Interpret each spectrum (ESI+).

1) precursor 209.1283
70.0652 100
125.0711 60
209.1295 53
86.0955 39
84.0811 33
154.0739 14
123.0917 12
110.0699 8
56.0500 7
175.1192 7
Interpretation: Composition C11H17N2O2+; not identified further. Class: Carboxylic acids and derivatives. Estimated probability 0.99. RT = 2.7 min.
Annotated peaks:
- 56.0500 C3H6N+
- 70.0652 C4H8N+
- 84.0811 C5H10N+
- 123.0917 C7H11N2+
- 125.0711 C6H9N2O+
- 154.0739 C7H10N2O2+•
- 209.1295 C11H17N2O2+ (precursor)

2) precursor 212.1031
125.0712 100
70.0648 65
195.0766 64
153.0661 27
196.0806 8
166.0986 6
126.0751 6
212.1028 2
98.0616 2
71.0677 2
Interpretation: Ion C9H14N3O3+, likely [M+H]+ of C9H13N3O3; structure open. Class: Carboxylic acids and derivatives. Estimated probability 0.97. RT = 2.7 min.
Annotated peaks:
- 70.0648 C4H8N+
- 125.0712 C6H9N2O+
- 153.0661 C7H9N2O2+
- 166.0986 C8H12N3O+
- 195.0766 C9H11N2O3+
- 212.1028 C9H14N3O3+ (precursor)
Structure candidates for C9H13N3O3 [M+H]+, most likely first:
- NC(=O)CC1NC(=O)C2CCCN2C1=O (in silico): 0.12
- other: 0.88

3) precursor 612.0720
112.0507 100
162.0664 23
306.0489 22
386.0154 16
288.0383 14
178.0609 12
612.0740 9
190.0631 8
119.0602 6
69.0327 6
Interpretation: Ion C18H24N5O15P2+, likely [M+H]+ of C18H23N5O15P2; structure open. Class: Pyrimidine nucleotides. Estimated probability 0.94. RT = 2.8 min.
Annotated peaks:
- 112.0507 C4H6N3O+
- 119.0602 C7H7N2+
- 162.0664 C8H8N3O+
- 178.0609 C8H8N3O2+
- 190.0631 C7H13NO3P+
- 288.0383 C9H11N3O6P+
- 306.0489 C9H13N3O7P+
- 612.0740 C18H24N5O15P2+ (precursor)
Structure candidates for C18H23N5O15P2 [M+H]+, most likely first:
- Nc1ccn(C2OC3COP(=O)(O)OC4C(COP(=O)(O)OC3C2O)OC(n2ccc(=O)[nH]c2=O)C4O)c(=O)n1: 0.11
- Nc1ccn(C2OC(COP(=O)(O)OC3C(CO)OC(n4ccc(=O)[nH]c4=O)C3O)C3OP(=O)(O)OC32)c(=O)n1 (in silico): 0.06
- other: 0.83

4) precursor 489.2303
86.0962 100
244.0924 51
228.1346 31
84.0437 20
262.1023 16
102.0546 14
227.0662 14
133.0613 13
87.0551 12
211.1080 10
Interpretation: Ion C19H33N6O9+, likely [M+H]+ of C19H32N6O9; structure open. Class: Polypeptides. Estimated probability 0.99. RT = 2.8 min.
Annotated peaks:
- 84.0437 C4H6NO+
- 86.0962 C5H12N+
- 87.0551 C3H7N2O+
- 102.0546 C4H8NO2+
- 133.0613 C4H9N2O3+
- 211.1080 C10H15N2O3+
- 227.0662 C9H11N2O5+
- 228.1346 C10H18N3O3+
- 244.0924 C9H14N3O5+
- 262.1023 C7H14N6O5+•
Structure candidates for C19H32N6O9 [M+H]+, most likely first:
- CC(C)CC(N)C(=O)NC(CC(N)=O)C(=O)NC(CCC(=O)O)C(=O)NC(CC(N)=O)C(=O)O (in silico): 0.09
- CCC(C)C(N)C(=O)NC(CC(N)=O)C(=O)NC(CCC(=O)O)C(=O)NC(CC(N)=O)C(=O)O (in silico): 0.04
- other: 0.87

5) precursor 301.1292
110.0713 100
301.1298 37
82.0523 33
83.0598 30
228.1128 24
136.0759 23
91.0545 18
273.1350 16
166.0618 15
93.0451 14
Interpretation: Ion C15H17N4O3+, likely [M+H]+ of C15H16N4O3; structure open. Class: Carboxylic acids and derivatives. Estimated probability 0.90. RT = 2.8 min.
Annotated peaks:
- 83.0598 C4H7N2+
- 91.0545 C7H7+
- 93.0451 C5H5N2+
- 110.0713 C5H8N3+
- 136.0759 C8H10NO+
- 166.0618 C7H8N3O2+
- 228.1128 C13H14N3O+
- 273.1350 C14H17N4O2+
- 301.1298 C15H17N4O3+ (precursor)
Structure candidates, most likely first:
- O=C1NC(Cc2cnc[nH]2)C(=O)NC1Cc1ccc(O)cc1 as [M+H]+ (in silico): 0.19
- YH dipeptide, NC(Cc1ccc(O)cc1)C(=O)NC(Cc1cnc[nH]1)C(=O)O as [M+H-H2O]+: 0.05
- other: 0.76

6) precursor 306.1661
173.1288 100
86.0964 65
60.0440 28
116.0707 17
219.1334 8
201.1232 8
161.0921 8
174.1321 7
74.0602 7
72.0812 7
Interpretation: Composition C12H24N3O6+; not identified further. May be an in-source fragment. Estimated probability 1.00. RT = 2.8 min.
Annotated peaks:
- 60.0440 C2H6NO+
- 72.0812 C4H10N+
- 74.0602 C3H8NO+
- 86.0964 C5H12N+
- 116.0707 C5H10NO2+
- 161.0921 C6H13N2O3+
- 173.1288 C8H17N2O2+
- 201.1232 C9H17N2O3+
- 219.1334 C9H19N2O4+

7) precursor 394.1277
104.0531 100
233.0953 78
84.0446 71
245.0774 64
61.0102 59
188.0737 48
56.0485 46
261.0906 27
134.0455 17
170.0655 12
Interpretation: Ion C14H24N3O8S+, likely [M+H]+ of C14H23N3O8S; structure open. Estimated probability 0.98. RT = 2.8 min.
Annotated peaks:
- 61.0102 C2H5S+
- 84.0446 C4H6NO+
- 104.0531 C4H10NS+
- 134.0455 C4H8NO4+
- 170.0655 C4H12NO6+
- 188.0737 C8H14NO2S+
- 233.0953 C9H17N2O3S+
- 245.0774 C9H13N2O6+
- 261.0906 C10H17N2O4S+
Structure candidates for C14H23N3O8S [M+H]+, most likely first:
- Met-Glu-Asp, CSCCC(N)C(=O)NC(CCC(=O)O)C(=O)NC(CC(=O)O)C(=O)O: 0.47
- other: 0.53

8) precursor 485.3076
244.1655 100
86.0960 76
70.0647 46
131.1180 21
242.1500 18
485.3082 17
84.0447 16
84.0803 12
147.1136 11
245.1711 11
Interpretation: Composition C22H41N6O6+; not identified further. Class: Polypeptides. Estimated probability 1.00. RT = 2.9 min.
Annotated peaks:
- 70.0647 C4H8N+
- 84.0447 C4H6NO+
- 84.0803 C5H10N+
- 86.0960 C5H12N+
- 131.1180 C6H15N2O+
- 147.1136 C6H15N2O2+
- 242.1500 C11H20N3O3+
- 244.1655 C11H22N3O3+
- 485.3082 C22H41N6O6+ (precursor)

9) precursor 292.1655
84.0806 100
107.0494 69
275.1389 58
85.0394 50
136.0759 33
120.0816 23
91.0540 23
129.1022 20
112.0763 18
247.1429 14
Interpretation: Composition C15H22N3O3+; not identified further. Class: Carboxylic acids and derivatives. Estimated probability 0.99. RT = 2.9 min.
Annotated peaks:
- 84.0806 C5H10N+
- 85.0394 C3H5N2O+
- 91.0540 C7H7+
- 107.0494 C7H7O+
- 112.0763 C6H10NO+
- 120.0816 C8H10N+
- 129.1022 C6H13N2O+
- 136.0759 C8H10NO+
- 275.1389 C15H19N2O3+

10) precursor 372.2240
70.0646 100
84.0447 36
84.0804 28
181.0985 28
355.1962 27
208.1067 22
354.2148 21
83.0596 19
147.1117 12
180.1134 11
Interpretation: Ion C16H30N5O5+, likely [M+H]+ of C16H29N5O5; structure open. Estimated probability 0.97. RT = 2.9 min.
Annotated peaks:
- 70.0646 C4H8N+
- 83.0596 C4H7N2+
- 84.0447 C4H6NO+
- 84.0804 C5H10N+
- 180.1134 C9H14N3O+
- 354.2148 C16H28N5O4+
Structure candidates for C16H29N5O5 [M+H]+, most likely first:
- Gln-Pro-Lys, NCCCCC(NC(=O)C1CCCN1C(=O)C(N)CCC(N)=O)C(=O)O: 0.34
- other: 0.66

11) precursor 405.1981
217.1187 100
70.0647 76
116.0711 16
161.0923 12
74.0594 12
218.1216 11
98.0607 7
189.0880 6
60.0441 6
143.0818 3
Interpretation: Ion C16H29N4O8+, likely [M+H]+ of C16H28N4O8; structure open. Class: Polypeptides. Estimated probability 1.00. RT = 2.9 min.
Annotated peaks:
- 60.0441 C2H6NO+
- 70.0647 C4H8N+
- 74.0594 C3H8NO+
- 98.0607 C5H8NO+
- 116.0711 C5H10NO2+
- 161.0923 C6H13N2O3+
- 189.0880 C7H13N2O4+
- 217.1187 C9H17N2O4+
Structure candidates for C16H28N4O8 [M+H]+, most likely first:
- CC(O)C(NC(=O)C1CCCN1C(=O)C(NC(=O)C(N)CO)C(C)O)C(=O)O (in silico): 0.18
- other: 0.82

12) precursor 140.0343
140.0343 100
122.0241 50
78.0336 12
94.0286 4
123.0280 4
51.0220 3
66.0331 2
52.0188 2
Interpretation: Neutral formula C6H5NO3 ([M+H]+); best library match 6-hydroxynicotinate, SMILES O=C(O)c1ccc(O)nc1. No standard was run, so an isomer is possible. Belongs to Organoheterocyclic compounds > Pyridines and derivatives. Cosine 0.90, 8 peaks. RT = 2.9 min.
Annotated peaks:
- 52.0188 C3H2N+
- 66.0331 C4H4N+
- 78.0336 C5H4N+
- 94.0286 C5H4NO+
- 122.0241 C6H4NO2+
- 140.0343 C6H6NO3+ (precursor)

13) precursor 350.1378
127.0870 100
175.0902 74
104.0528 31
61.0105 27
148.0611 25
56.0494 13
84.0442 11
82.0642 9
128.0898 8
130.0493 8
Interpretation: Ion C13H24N3O6S+, likely [M+H]+ of C13H23N3O6S; structure open. Class: Polypeptides. Estimated probability 0.99. RT = 3.0 min.
Annotated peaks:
- 56.0494 C3H6N+
- 61.0105 C2H5S+
- 84.0442 C4H6NO+
- 104.0528 C4H10NS+
- 127.0870 C6H11N2O+
- 130.0493 C5H8NO3+
- 148.0611 C5H10NO4+
- 175.0902 C7H15N2OS+
Structure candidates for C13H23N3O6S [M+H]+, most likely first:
- Ala-Met-Glu, CSCCC(NC(=O)C(C)N)C(=O)NC(CCC(=O)O)C(=O)O: 0.44
- other: 0.56

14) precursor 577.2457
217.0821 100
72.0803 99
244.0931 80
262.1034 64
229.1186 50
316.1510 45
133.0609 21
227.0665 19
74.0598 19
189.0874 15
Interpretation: Ion C22H37N6O12+, likely [M+H]+ of C22H36N6O12; structure open. Estimated probability 0.90. RT = 3.0 min.
Annotated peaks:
- 72.0803 C4H10N+
- 74.0598 C3H8NO+
- 133.0609 C4H9N2O3+
- 189.0874 C7H13N2O4+
- 217.0821 C8H13N2O5+
- 227.0665 C9H11N2O5+
- 229.1186 C10H17N2O4+
- 244.0931 C9H14N3O5+
- 262.1034 C9H16N3O6+
- 316.1510 C13H22N3O6+
Structure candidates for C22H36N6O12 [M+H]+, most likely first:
- CC(C)C(NC(=O)C(CC(=O)O)NC(=O)C(N)C(C)O)C(=O)NC(CCC(=O)O)C(=O)NC(CC(N)=O)C(=O)O (in silico): 0.10
- other: 0.90

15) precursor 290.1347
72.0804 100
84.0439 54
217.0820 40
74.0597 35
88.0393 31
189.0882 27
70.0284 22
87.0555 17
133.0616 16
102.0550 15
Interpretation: Ion C11H20N3O6+, likely [M+H]+ of C11H19N3O6; structure open. Estimated probability 0.99. RT = 3.0 min.
Annotated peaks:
- 70.0284 C3H4NO+
- 72.0804 C4H10N+
- 74.0597 C3H8NO+
- 84.0439 C4H6NO+
- 87.0555 C3H7N2O+
- 88.0393 C3H6NO2+
- 102.0550 C4H8NO2+
- 133.0616 C4H9N2O3+
- 189.0882 C7H13N2O4+
- 217.0820 C8H13N2O5+

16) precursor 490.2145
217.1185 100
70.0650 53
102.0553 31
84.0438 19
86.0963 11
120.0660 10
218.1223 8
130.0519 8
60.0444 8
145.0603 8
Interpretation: Ion C19H32N5O10+, likely [M+H]+ of C19H31N5O10; structure open. Class: Polypeptides. Estimated probability 0.95. RT = 3.0 min.
Annotated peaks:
- 60.0444 C2H6NO+
- 70.0650 C4H8N+
- 84.0438 C4H6NO+
- 86.0963 C5H12N+
- 102.0553 C4H8NO2+
- 120.0660 C4H10NO3+
- 145.0603 C5H9N2O3+
- 217.1185 C9H17N2O4+

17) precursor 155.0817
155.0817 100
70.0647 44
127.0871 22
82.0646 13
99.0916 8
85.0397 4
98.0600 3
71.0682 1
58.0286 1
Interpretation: Composition C7H11N2O2+; not identified further. Class: Carboxylic acids and derivatives. May be an in-source fragment. Estimated probability 1.00. RT = 3.0 min.
Annotated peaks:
- 70.0647 C4H8N+
- 82.0646 C5H8N+
- 85.0397 C3H5N2O+
- 98.0600 C5H8NO+
- 99.0916 C5H11N2+
- 127.0871 C6H11N2O+
- 155.0817 C7H11N2O2+ (precursor)

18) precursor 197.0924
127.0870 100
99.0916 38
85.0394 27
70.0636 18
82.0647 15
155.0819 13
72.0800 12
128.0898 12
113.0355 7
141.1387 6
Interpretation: Composition C9H13N2O3+; not identified further. Estimated probability 1.00. RT = 3.1 min.
Annotated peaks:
- 72.0800 C4H10N+
- 82.0647 C5H8N+
- 85.0394 C3H5N2O+
- 99.0916 C5H11N2+
- 113.0355 C4H5N2O2+
- 127.0870 C6H11N2O+
- 155.0819 C7H11N2O2+

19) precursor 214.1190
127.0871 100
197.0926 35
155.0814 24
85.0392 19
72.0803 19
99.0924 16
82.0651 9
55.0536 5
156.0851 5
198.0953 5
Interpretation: Ion C9H16N3O3+, likely [M+H]+ of C9H15N3O3; structure open. Class: Carboxylic acids and derivatives. Estimated probability 0.95. RT = 3.1 min.
Annotated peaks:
- 55.0536 C4H7+
- 72.0803 C4H10N+
- 82.0651 C5H8N+
- 85.0392 C3H5N2O+
- 99.0924 C5H11N2+
- 127.0871 C6H11N2O+
- 155.0814 C7H11N2O2+
- 197.0926 C9H13N2O3+
Structure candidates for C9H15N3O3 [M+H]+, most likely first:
- 2-[(2S,5S)-3,6-dioxo-5-propan-2-ylpiperazin-2-yl]acetamide, CC(C)C1NC(=O)C(CC(N)=O)NC1=O (in silico): 0.19
- other: 0.81

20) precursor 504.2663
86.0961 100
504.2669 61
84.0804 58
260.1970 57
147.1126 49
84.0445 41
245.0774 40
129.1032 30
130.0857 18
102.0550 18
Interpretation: Ion C21H38N5O9+, likely [M+H]+ of C21H37N5O9; structure open. Class: Polypeptides. Estimated probability 0.98. RT = 3.1 min.
Annotated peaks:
- 84.0445 C4H6NO+
- 84.0804 C5H10N+
- 86.0961 C5H12N+
- 102.0550 C4H8NO2+
- 129.1032 C6H13N2O+
- 130.0857 C6H12NO2+
- 147.1126 C6H15N2O2+
- 245.0774 C9H13N2O6+
- 260.1970 C12H26N3O3+
- 504.2669 C21H38N5O9+ (precursor)
Structure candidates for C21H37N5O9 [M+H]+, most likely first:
- CCC(C)C(NC(=O)C(CC(=O)O)NC(=O)C(N)CCC(=O)O)C(=O)NC(CCCCN)C(=O)O (in silico): 0.15
- other: 0.85

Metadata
Source: Pseudomonas aeruginosa
Acquired on: timsTOF Pro
Study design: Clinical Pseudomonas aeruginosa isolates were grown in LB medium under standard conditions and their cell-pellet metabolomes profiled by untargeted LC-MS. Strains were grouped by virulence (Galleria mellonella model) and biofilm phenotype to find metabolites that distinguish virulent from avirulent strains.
Time: grown to OD600 about 2
Strain: isolate ESP027
Material: bacterial cell pellet
Method: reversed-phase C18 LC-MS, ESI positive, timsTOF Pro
Extract: methanol
Medium: LB medium
Project: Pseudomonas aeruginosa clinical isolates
Tags: Pseudomonas aeruginosa
